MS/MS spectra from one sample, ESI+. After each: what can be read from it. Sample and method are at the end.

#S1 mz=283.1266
120.0809; 18
124.0872; 26
129.0659; 37 "C5H9N2O2+"
129.1024; 20
132.1019; 340 "C6H14NO2+"
136.0758; 24
141.0658; 35 "C6H9N2O2+"
152.0319; 123 "C5H7NNaO3+"
152.0567; 113
153.0160; 18
153.1387; 17
154.0839; 100 "C6H13NNaO2+"
170.0424; 346 "C5H9NNaO4+"
181.1337; 34 "C10H17N2O+"
182.0811; 29 "C9H12NO3+"
197.1285; 624 "C10H17N2O2+ (CH3NaO3 lost)"
225.1233; 46 "C11H17N2O3+ (H3NaO2 lost)"
225.1599; 17
227.1140; 37
236.0919; 16
241.1157; 33 "C9H18N2NaO4+ (C2H2O lost)"
242.1000; 18
242.1865; 18
243.1341; 358 "C11H19N2O4+ (HNaO lost)"
249.0870; 17
265.1164; 38 "C11H18N2NaO4+ (H2O lost)"
266.1001; 31 "C11H17NNaO5+ (NH3 lost)"
283.1266; 999 "C11H20N2NaO5+ (precursor)"
Interpretation: C11H20N2NaO5+; most likely C11H20N2O5 as [M+Na]+. No structure assigned. Class: Carboxylic acids and derivatives. Confidence 0.99. Retention time: 40 s.

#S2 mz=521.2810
127.0389; 15
129.1023; 13
130.0498; 27
132.1019; 630 "C6H14NO2+"
133.1052; 20
145.0495; 37
163.0601; 12
198.1124; 62 "C10H16NO3+"
243.1341; 20
244.1180; 109 "C11H18NO5+"
261.1445; 999 "C11H21N2O5+"
262.1482; 65
Interpretation: Composition C22H41N4O10+; not identified further. Class: Carboxylic acids and derivatives. Confidence 0.99. Retention time: 68 s.

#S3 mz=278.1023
103.0543; 76 "C8H7+"
107.0492; 35
114.0662; 55
120.0808; 197 "C8H10N+"
123.0805; 30
130.0498; 31
131.0492; 199 "C9H7O+"
132.1021; 24
136.0758; 52 "C8H10NO+"
149.0598; 40
150.0583; 29
166.0863; 54 "C9H12NO2+"
185.0556; 25
186.0912; 38
188.0709; 25
208.0969; 21
213.9228; 90
214.1078; 22
215.1394; 20
231.1130; 87
231.9337; 25
232.0970; 999 "C13H14NO3+ (CH2O2 lost)"
233.0919; 50
233.1007; 47
233.1303; 24
236.9388; 26
261.1234; 38
278.1024; 668 "C14H16NO5+ (precursor)"
Interpretation: Composition C14H16NO5+; not identified further. Class: Carboxylic acids and derivatives. Confidence 0.99. Retention time: 94 s.

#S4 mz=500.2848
101.0710; 33
110.0714; 40 "C5H8N3+"
128.0707; 33
129.1022; 106 "C6H13N2O+"
143.1181; 35
156.0768; 39
159.1129; 32
183.1492; 118 "C10H19N2O+"
197.1285; 56 "C10H17N2O2+"
201.1240; 39
201.1386; 121 "C13H17N2+"
211.1442; 138 "C11H19N2O2+"
217.1338; 125 "C13H17N2O+"
225.1234; 46 "C11H17N2O3+"
229.1338; 154 "C14H17N2O+"
238.1551; 70 "C12H20N3O2+"
239.1391; 43 "C12H19N2O3+"
242.1502; 36
245.1287; 97 "C14H17N2O2+"
256.1657; 999 "C12H22N3O3+"
257.1286; 214 "C15H17N2O2+"
257.1696; 93
258.1813; 136 "C12H24N3O3+"
259.0923; 31
259.1443; 70 "C15H19N2O2+"
330.2024; 91 "C21H26F2N+"
403.2343; 62
500.2863; 549 "C24H37F3N5O3+ (precursor)"
Interpretation: Formula only (level 4): C24H36F3N5O3, [M+H]+. Retention time: 119 s.

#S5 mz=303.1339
103.0542; 10 "C8H7+"
107.0491; 5 "C7H7O+"
120.0809; 5 "C8H10N+"
131.0492; 8 "C9H7O+"
143.1180; 5
144.0655; 40 "C6H10NO3+"
144.0806; 5 "C10H10N+"
155.0815; 55 "C7H11N2O2+"
157.1337; 6
158.0965; 57 "C11H12N+"
159.0998; 12
185.1071; 5 "C12H13N2+"
257.1857; 6
261.1235; 14 "C14H17N2O3+ (C2H2O lost)"
263.1391; 119
285.1235; 7 "C16H17N2O3+ (H2O lost)"
303.1339; 999 "C16H19N2O4+ (precursor)"
Interpretation: C16H19N2O4+; most likely C16H18N2O4 as [M+H]+. No structure assigned. Confidence 0.85. Retention time: 125 s.

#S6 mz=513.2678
110.0714; 12 "C5H8N3+"
116.0705; 10
120.0807; 9
129.1023; 18 "C6H13N2O+"
136.0758; 8
138.0524; 11
158.0577; 10
173.1287; 8
175.1190; 10
183.1493; 7
201.1236; 10
204.0632; 8
211.1442; 7
213.1234; 11
214.1271; 10
229.1553; 12 "C11H21N2O3+"
249.1235; 7
251.1369; 15 "C11H20N2NaO3+"
251.1504; 12
263.1393; 9
285.1208; 7
303.1316; 39 "C14H20N2NaO4+"
313.1219; 18 "C22H17O2+"
351.1316; 24
400.1845; 298 "C19H27N3NaO5+"
401.1877; 38
406.2182; 9
513.2685; 999 "C25H38N4NaO6+ (precursor)"
Interpretation: C25H38N4NaO6+; most likely C25H38N4O6 as [M+Na]+. No structure assigned. Confidence 0.99. Retention time: 163 s.

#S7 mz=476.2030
121.0285; 32 "C7H5O2+"
123.0805; 11
127.0389; 15
129.1020; 17
130.0864; 19 "C6H12NO2+"
136.0759; 10
156.1017; 31 "C8H14NO2+"
169.0858; 10
176.0706; 46 "C10H10NO2+"
178.0497; 11
192.1019; 9
204.0657; 26 "C11H10NO3+"
210.1125; 434 "C11H16NO3+"
211.1159; 29
221.0922; 20 "C11H13N2O3+"
222.0763; 57 "C11H12NO4+"
273.1446; 101 "C12H21N2O5+"
299.1603; 48 "C14H23N2O5+"
332.1604; 71 "C17H22N3O4+"
333.1446; 247 "C17H21N2O5+"
334.1481; 21
350.1711; 145 "C17H24N3O5+"
351.1738; 14
356.1808; 30 "C16H26N3O6+"
430.1979; 28 "C22H28N3O6+ (CH2O2 lost)"
458.1923; 160 "C23H28N3O7+ (H2O lost)"
459.1954; 20
476.2029; 999 "C23H30N3O8+ (precursor)"
Interpretation: C23H30N3O8+; most likely C23H29N3O8 as [M+H]+. No structure assigned. Confidence 0.91. Retention time: 269 s.
Chance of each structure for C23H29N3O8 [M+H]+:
- CC1OC(c2ccccc2O)=NC1C(=O)NC(CCCCNC(=O)C=CCCC(=O)O)C(=O)O (in silico) (17%)
- not listed (83%)

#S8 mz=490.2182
113.0598; 41 "C6H9O2+"
120.0809; 35 "C8H10N+"
121.0284; 27
136.0757; 37 "C8H10NO+"
156.1020; 65 "C8H14NO2+"
165.0548; 24
176.0707; 47 "C10H10NO2+"
182.0813; 29 "C9H12NO3+"
204.0657; 28
206.1177; 24
221.0924; 33 "C11H13N2O3+"
222.0763; 55 "C11H12NO4+"
224.1283; 701 "C12H18NO3+"
225.1319; 55
229.1548; 18
287.1391; 17
287.1602; 92 "C13H23N2O5+"
313.1753; 38 "C15H25N2O5+"
332.1604; 111 "C17H22N3O4+"
333.1447; 491 "C17H21N2O5+"
334.1482; 64
350.1713; 207 "C17H24N3O5+"
351.1750; 26
370.1973; 24
444.2126; 31 "C23H30N3O6+ (CH2O2 lost)"
472.2083; 223 "C24H30N3O7+ (H2O lost)"
473.2119; 38
490.2188; 999 "C24H32N3O8+ (precursor)"
Interpretation: C24H32N3O8+; most likely C24H31N3O8 as [M+H]+. No structure assigned. Class: Carboxylic acids and derivatives. Confidence 0.90. Retention time: 282 s.

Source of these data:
Organism: Mycolicibacterium sp. BK598
Mass spectrometer: Q Exactive
Strain: Mycolicibacterium sp. BK598
Material: culture supernatant
Extract: methanol-water (1:1)
Medium: R2A
Method: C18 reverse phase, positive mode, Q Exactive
Study: Populus trees 153 microbial isolates
Repository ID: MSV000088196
